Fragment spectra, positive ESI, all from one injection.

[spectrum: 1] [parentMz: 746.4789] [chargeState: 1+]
397.2787; 999
284.1971; 949 C17H24N4+•
185.1272; 376 C9H17N2O2+
510.3635; 230 C31H48N3O3+
398.2872; 214
369.2863; 181 C24H37N2O+
581.4028; 162
213.1583; 153 C11H21N2O2+
742.9745; 149
233.1307; 148 C18H17+
743.1589; 134
355.2316; 132 C17H31N4O4+
285.1951; 129
482.3410; 128
$$$$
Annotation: Ion C38H64N7O8+, likely [M+H]+ of C38H63N7O8; structure open. Likely class: Polypeptides. Confidence 0.93. It comes off at 282 s.

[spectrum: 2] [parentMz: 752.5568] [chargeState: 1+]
361.2719; 999
184.0720; 612
362.2744; 324
387.2863; 236 C25H39O3+
133.1020; 210
339.2911; 187
337.2702; 166 C21H37O3+
363.2878; 163 C26H37N+•
390.2733; 163 C20H41NO4P+
330.2845; 144
611.5303; 137
149.1314; 134 C11H17+
203.1750; 130
389.3096; 114
$$$$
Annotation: The ion is C43H79NO7P+. Likely class: Glycerophospholipids. Confidence 0.99. It comes off at 421 s.

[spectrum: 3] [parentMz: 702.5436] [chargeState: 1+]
184.0712; 999
339.2874; 794 C21H39O3+
337.2732; 213 C24H35N+•
340.2922; 177
364.2611; 167 C25H34NO+
563.5292; 75
341.3028; 62 C21H41O3+
311.2736; 55
279.2670; 55
338.2703; 53
266.2868; 46
439.3456; 44
121.1047; 42
139.1205; 40
$$$$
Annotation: The ion is C39H77NO7P+. Likely class: Glycerophospholipids. Confidence 0.96. It comes off at 417 s.

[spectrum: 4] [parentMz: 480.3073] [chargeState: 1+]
339.2863; 999 C21H39O3+
340.2959; 432
434.2330; 176
121.0961; 102
109.0991; 100
247.2397; 79 C18H31+
149.1298; 78
107.0820; 77
139.1075; 57
135.1148; 55 C10H15+
184.0720; 53
309.3048; 51
112.1204; 51
87.0416; 49
$$$$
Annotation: The ion is C23H47NO7P+. Likely class: Glycerophospholipids. Confidence 0.99. It comes off at 401 s.

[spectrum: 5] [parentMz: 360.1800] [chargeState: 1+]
105.0319; 999 C7H5O+
163.0734; 324 C10H11O2+
164.0773; 129
172.9511; 45
106.0377; 43
137.0937; 32
$$$$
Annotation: The ion is C20H26NO5+. This ion alone may not settle the call. Confidence 0.94. It comes off at 428 s.

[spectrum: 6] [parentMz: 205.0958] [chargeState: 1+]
118.0639; 999 C8H8N+ (C3H5NO2 lost)
117.0568; 782 C8H7N+•
115.0527; 763 C9H7+ (C2H6N2O2 lost)
143.0715; 644 C10H9N+•
142.0640; 458 C10H8N+ (CH5NO2 lost)
91.0538; 295 C7H7+
132.0794; 289 C9H10N+ (C2H3NO2 lost)
130.0636; 288 C9H8N+ indolylmethyl (quinolinium)
116.0579; 257
144.0774; 247
146.0581; 167 C9H8NO+ (C2H5NO lost)
131.0668; 114
145.0833; 94
170.0599; 92
$$$$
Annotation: Neutral formula C11H12N2O2 ([M+H]+); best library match Tryptophan, SMILES C(N)(Cc1c[nH]c2ccccc12)C(=O)O. Class: Indoles and derivatives. It comes off at 43 s.

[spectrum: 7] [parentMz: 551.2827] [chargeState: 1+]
201.1225; 999 C9H17N2O3+
306.1439; 919 C17H22O5+•
215.1378; 901 C10H19N2O3+
229.1162; 653 C10H17N2O4+
369.1761; 499
323.1729; 427 C20H23N2O2+
386.2021; 342
235.1086; 296 C15H13N3+•
166.0849; 229 C9H12NO2+
307.1475; 191
216.1407; 169
229.1553; 157 C14H19N3+•
534.2607; 141
120.0797; 131 C8H10N+
$$$$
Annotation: Ion C25H39N6O8+, likely [M+H]+ of C25H38N6O8; structure open. Confidence 0.94. It comes off at 220 s.

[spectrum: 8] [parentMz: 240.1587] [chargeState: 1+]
121.0636; 999 C8H9O+
148.0750; 839
91.0523; 532
130.0638; 507 C9H8N+
133.0517; 373
120.0784; 279
103.0541; 259 C8H7+
93.0698; 218 C7H9+
131.0481; 152 C9H7O+
117.0550; 137
106.0667; 97
118.0611; 96
105.0536; 95 C4H9O3+
134.0541; 94
$$$$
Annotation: Putatively Salbutamol (C13H21NO3, [M+H]+): OCc1cc(C(O)CNC(C)(C)C)ccc1O. Class: Benzenoids > Benzene and substituted derivatives. It comes off at 19 s.

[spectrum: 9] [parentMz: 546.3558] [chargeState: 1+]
184.0725; 999
104.1056; 256 C5H14NO+
546.3568; 117 C28H53NO7P+ precursor
125.0002; 96
185.0751; 52
339.2947; 50
485.2602; 42
528.3462; 41
207.9980; 39
529.3405; 35
363.3069; 33
258.1030; 32
86.0936; 31
544.3306; 31
$$$$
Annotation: [M+H]+ of LPC 20:3, C28H52NO7P (rule-based lipid annotation). It comes off at 406 s.

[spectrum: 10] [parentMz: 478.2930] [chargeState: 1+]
337.2726; 999
339.2943; 511
109.0998; 261 C8H13+
121.1011; 239 C9H13+
95.0823; 220
306.2834; 169
133.1002; 138 C10H13+
309.2956; 91
149.0573; 90
338.2832; 82
307.2859; 79
153.1238; 77
97.0519; 73
123.1202; 72
$$$$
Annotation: [M+H]+ of LPE 18:2, C23H44NO7P (rule-based lipid annotation). It comes off at 381 s.

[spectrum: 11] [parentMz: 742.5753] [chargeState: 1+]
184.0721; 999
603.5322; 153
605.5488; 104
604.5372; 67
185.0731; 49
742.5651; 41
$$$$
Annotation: Lipid: PC O-34:3 (C42H80NO7P, [M+H]+). It comes off at 421 s.

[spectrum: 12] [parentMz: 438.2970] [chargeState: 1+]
266.2828; 999 C18H36N+
284.2933; 218
267.2862; 165
155.0091; 46 C3H8O5P+
364.2599; 35
285.2967; 34
$$$$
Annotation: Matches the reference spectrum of LPE O-16:1: C21H44NO6P, ion [M+H]+. Double-bond position and branching are not determined. Belongs to ether lysophosphatidylethanolamine. It comes off at 413 s.

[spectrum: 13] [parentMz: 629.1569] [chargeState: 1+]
453.1242; 999
629.1540; 472 C27H33BrF3N4O5+ precursor
454.1363; 270
611.1471; 225
435.1152; 204
627.2590; 107
219.1103; 100 C12H15N2O2+
436.1205; 82
417.1001; 73
612.1517; 69
197.0408; 60 C7H8F3O3+
455.1306; 60
407.1232; 59
229.0951; 59 C13H13N2O2+
$$$$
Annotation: Level 4: C27H32BrF3N4O5 | [M+H]+. It comes off at 350 s.

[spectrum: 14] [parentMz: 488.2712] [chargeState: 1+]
201.1224; 999 C9H17N2O3+
242.1480; 439 C11H20N3O3+
197.1283; 234
243.1335; 228 C14H17N3O+•
132.1001; 150 C6H14NO2+
101.0686; 131
156.1007; 108 C8H14NO2+
183.1110; 97 C9H15N2O2+
86.0943; 79
141.1006; 75 C7H13N2O+
202.1271; 73
84.0422; 66
229.1140; 65
215.1386; 62
$$$$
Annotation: The ion is C21H38N5O8+. Confidence 0.94. It comes off at 210 s.

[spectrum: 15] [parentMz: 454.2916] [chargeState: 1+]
313.2728; 999
282.2784; 195
314.2751; 177
155.0094; 57 C3H8O5P+
283.2802; 41
239.2356; 40 C16H31O+
98.9814; 40
$$$$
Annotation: lysophosphatidylethanolamine; LPE 16:0; C21H44NO7P; [M+H]+. It comes off at 401 s.

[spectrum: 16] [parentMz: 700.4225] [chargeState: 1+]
229.1175; 999 C11H13N6+
242.1478; 845 C11H20N3O3+
342.2038; 774 C21H28NO3+
470.2594; 535 C23H38N2O8+•
201.1214; 438 C9H17N2O3+
359.2286; 372
583.3411; 334
341.2180; 185 C19H27N5O+•
230.1196; 171
471.2722; 147 C17H39N6O9+
333.0906; 133
214.1545; 133
355.2305; 130
86.0954; 115 C5H12N+
$$$$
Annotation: The ion is C32H58N7O10+. Likely class: Carboxylic acids and derivatives. Confidence 0.96. It comes off at 263 s.

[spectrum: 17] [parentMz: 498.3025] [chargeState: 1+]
498.3008; 999 C22H40N7O6+ precursor
399.2349; 368 C20H29N7O2+•
268.1384; 330 C11H18N5O3+
286.1519; 170
231.1686; 154 C11H23N2O3+
251.1150; 151 C16H15N2O+
209.0902; 135 C10H13N2O3+
240.1459; 109
110.0699; 99 C5H8N3+
115.0848; 97 C5H11N2O+
336.2050; 96
400.2378; 93
129.1006; 80 C6H13N2O+
187.1069; 72 C8H15N2O3+
$$$$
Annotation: Ion C22H40N7O6+, likely [M+H]+ of C22H39N7O6; structure open. Confidence 0.92. It comes off at 188 s.
Candidates for C22H39N7O6 [M+H]+, with the chance of each: CC(C)CC(NC(=O)C(CCCNC(=N)N)NC(=O)C1CCC(=O)N1)C(=O)NC(C(=O)O)C(C)C (in silico) 12%; CCC(C)C(NC(=O)C(CCCNC(=N)N)NC(=O)C1CCC(=O)N1)C(=O)NC(C(=O)O)C(C)C (in silico) 5%; other 83%

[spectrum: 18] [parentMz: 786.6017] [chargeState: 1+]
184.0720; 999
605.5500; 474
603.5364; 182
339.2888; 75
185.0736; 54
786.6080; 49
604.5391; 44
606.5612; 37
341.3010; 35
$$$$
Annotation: Level 3: PC 36:2 | C44H84NO8P | [M+H]+. Only the total of carbons and double bonds is known. It comes off at 426 s.

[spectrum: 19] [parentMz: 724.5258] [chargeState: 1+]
184.0716; 999
361.2728; 565 C26H35N+•
364.2585; 188 C18H39NO4P+
185.0736; 186
337.2709; 178 C21H37O3+
362.2724; 160
279.2689; 149
339.2961; 89
363.2812; 86
280.2696; 81
184.1008; 74
201.1617; 60 C15H21+
365.2647; 56
133.1007; 53 C10H13+
$$$$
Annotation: The ion is C41H75NO7P+. Likely class: Glycerophospholipids. Confidence 0.98. It comes off at 417 s.

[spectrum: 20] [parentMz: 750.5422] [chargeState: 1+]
184.0726; 999
361.2701; 536 C23H37O3+
362.2725; 307
387.2879; 285 C28H37N+•
185.0762; 175
577.5275; 126
605.5545; 124
292.2965; 99 C20H38N+
164.0082; 96
243.2117; 87
339.2885; 85
388.2898; 85
606.5496; 83
129.0994; 78
$$$$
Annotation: The ion is C43H77NO7P+. Likely class: Glycerophospholipids. Confidence 0.93. It comes off at 391 s.

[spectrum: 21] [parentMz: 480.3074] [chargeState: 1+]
339.2867; 999 C21H39O3+
340.2896; 285
434.2318; 131
79.0557; 111
247.2444; 88
121.0998; 80 C9H13+
265.2523; 77
109.0982; 74
149.1287; 64
123.1115; 62
135.1156; 62 C10H15+
125.0937; 54
177.1671; 51
314.2737; 46
$$$$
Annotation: Level 3: LPE 18:1 | C23H46NO7P | [M+H]+. Double-bond position and branching are not determined. It comes off at 402 s.

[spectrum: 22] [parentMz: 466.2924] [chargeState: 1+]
325.2714; 999 C20H37O3+
294.2754; 269
326.2715; 182
95.0834; 165
181.0164; 101
303.9980; 83
390.8354; 83
365.2570; 80
254.9599; 79
169.0846; 78 C9H13O3+
198.9643; 66
334.9978; 66
143.0231; 64
140.0661; 62
$$$$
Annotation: Lipid: LPE 17:1 (C22H44NO7P, [M+H]+). It comes off at 397 s.

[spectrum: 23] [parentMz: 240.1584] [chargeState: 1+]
148.0747; 999
121.0634; 827 C8H9O+
130.0636; 562 C9H8N+
133.0500; 532
91.0520; 396
103.0528; 350 C8H7+
120.0803; 340 C8H10N+
118.0635; 166 C8H8N+
93.0683; 134 C7H9+
131.0477; 118 C9H7O+
79.0543; 95 C6H7+
105.0567; 86
131.0690; 84
117.0558; 65
$$$$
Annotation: C13H21NO3, seen as [M+H]+. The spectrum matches Salbutamol, c1cc(C(O)CNC(C)(C)C)cc(CO)c1O (MSI level 2). Compound class: Benzenoids > Benzene and substituted derivatives. It comes off at 17 s.

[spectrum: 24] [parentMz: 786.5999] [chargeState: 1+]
184.0726; 999
605.5497; 765 C42H71NO+•
603.5303; 250 C39H71O4+
339.2873; 122 C21H39O3+
185.0756; 99
606.5516; 95
604.5416; 87 C42H70NO+
123.1148; 46 C9H15+
341.3089; 43
601.5283; 37
637.7705; 36
$$$$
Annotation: Fragments are those of a phosphatidylcholine. Mass fits PC 36:2, C44H84NO8P, as [M+H]+. Sum composition; the individual chains are not resolved. It comes off at 391 s.

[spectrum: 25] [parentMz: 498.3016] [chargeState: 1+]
498.3013; 999 C22H40N7O6+ precursor
399.2339; 589
268.1374; 406 C11H18N5O3+
240.1455; 314 C12H20N2O3+•
209.0914; 272
286.1494; 226 C11H20N5O4+
400.2334; 148
110.0694; 135 C5H8N3+
251.1087; 132
86.0941; 128
187.1071; 125
129.0990; 116
112.0842; 103
115.0836; 102
$$$$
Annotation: Ion C22H40N7O6+, likely [M+H]+ of C22H39N7O6; structure open. Confidence 0.94. It comes off at 186 s.
Candidates for C22H39N7O6 [M+H]+, with the chance of each: CC(C)CC(NC(=O)C(CCCNC(=N)N)NC(=O)C1CCC(=O)N1)C(=O)NC(C(=O)O)C(C)C (in silico) 12%; CCC(C)C(NC(=O)C(CCCNC(=N)N)NC(=O)C1CCC(=O)N1)C(=O)NC(C(=O)O)C(C)C (in silico) 5%; other 83%

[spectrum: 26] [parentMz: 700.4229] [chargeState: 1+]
229.1173; 999 C11H13N6+
342.2017; 725
242.1486; 682 C11H20N3O3+
201.1220; 499 C9H17N2O3+
470.2610; 374
341.2183; 338
359.2287; 319
583.3416; 182
471.2605; 150
214.1534; 133 C10H20N3O2+
230.1200; 117
86.0945; 115
118.0847; 113 C5H12NO2+
355.2341; 112 C22H31N2O2+
$$$$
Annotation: The ion is C32H58N7O10+. Likely class: Carboxylic acids and derivatives. Confidence 0.91. It comes off at 265 s.

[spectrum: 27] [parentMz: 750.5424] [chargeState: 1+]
184.0715; 999
361.2733; 605 C26H35N+•
606.5500; 205
495.3622; 155
467.3570; 135
387.2941; 131
577.5214; 126
382.2730; 123
611.5438; 116
362.2668; 113 C22H36NO3+
268.2252; 108 C16H30NO2+
185.0783; 104 C9H13O4+
337.2736; 103 C24H35N+•
260.1936; 100
$$$$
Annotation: Best ion formula, uncertain: C43H77NO7P+. Likely class: Glycerophospholipids. Confidence 0.80. It comes off at 399 s.

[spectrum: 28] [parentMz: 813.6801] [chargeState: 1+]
184.0710; 999
207.9960; 331
629.5525; 244
627.5327; 207
229.1540; 141
630.5549; 127 C37H77NO4P+
366.1421; 126
93.0683; 125 C7H9+
605.5599; 119
110.0726; 112
289.1545; 103 C14H26O4P+
136.0733; 101
208.0478; 97
366.3864; 92
$$$$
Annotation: SM 42:2;O2, C47H93N2O6P, [M+H]+; sphingomyelin by its class-specific fragments. It comes off at 351 s.

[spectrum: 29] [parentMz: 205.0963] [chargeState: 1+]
118.0633; 999 C8H8N+ (C3H5NO2 lost)
115.0530; 925 C9H7+ (C2H6N2O2 lost)
143.0708; 785 C10H9N+•
117.0562; 584 C8H7N+•
130.0639; 496 C9H8N+ indolylmethyl (quinolinium)
142.0646; 406 C10H8N+ (CH5NO2 lost)
91.0530; 388 C7H7+
144.0782; 306
146.0603; 222
132.0784; 205
116.0548; 120
170.0593; 92 C11H8NO+ (H2O + NH3 lost)
131.0700; 82
119.0681; 81
$$$$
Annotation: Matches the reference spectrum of Tryptophan. Formula C11H12N2O2, ion [M+H]+, structure C(c1c[nH]c2ccccc12)C(N)C(=O)O. Class: Indoles and derivatives. It comes off at 40 s.

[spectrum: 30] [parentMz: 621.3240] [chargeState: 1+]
233.1626; 999 C14H21N2O+
261.1604; 473
120.0799; 469 C8H10N+
280.1282; 394 C15H20O5+•
226.0786; 221 C7H10N6O3+•
215.1373; 218 C10H19N2O3+
361.1726; 205 C19H25N2O5+
505.2442; 191
121.0810; 181
216.0975; 168
234.1673; 167
215.1003; 159 C9H15N2O4+
243.1339; 150 C12H15N6+
198.0803; 141
$$$$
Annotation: Ion C29H45N6O9+, likely [M+H]+ of C29H44N6O9; structure open. Likely class: Carboxylic acids and derivatives. Confidence 0.94. It comes off at 210 s.
Candidates for C29H44N6O9 [M+H]+, with the chance of each: CCC(C)C(NC(=O)C(N)Cc1ccccc1)C(=O)NC(CCC(=O)O)C(=O)NC(CC(N)=O)C(=O)NC(C(=O)O)C(C)C (in silico) 6%; CC(C)CC(NC(=O)C(N)Cc1ccccc1)C(=O)NC(CCC(=O)O)C(=O)NC(CC(N)=O)C(=O)NC(C(=O)O)C(C)C (in silico) 5%; other 89%

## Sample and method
Organism or sample type: Homo sapiens
MS platform: maXis
Method: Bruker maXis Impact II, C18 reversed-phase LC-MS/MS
Clinical group: cystic fibrosis
Material: sputum
Extract: ethyl acetate and methanol
Title: Longitudinal CF Sputum Samples
Tags: Cystic Fibrosis
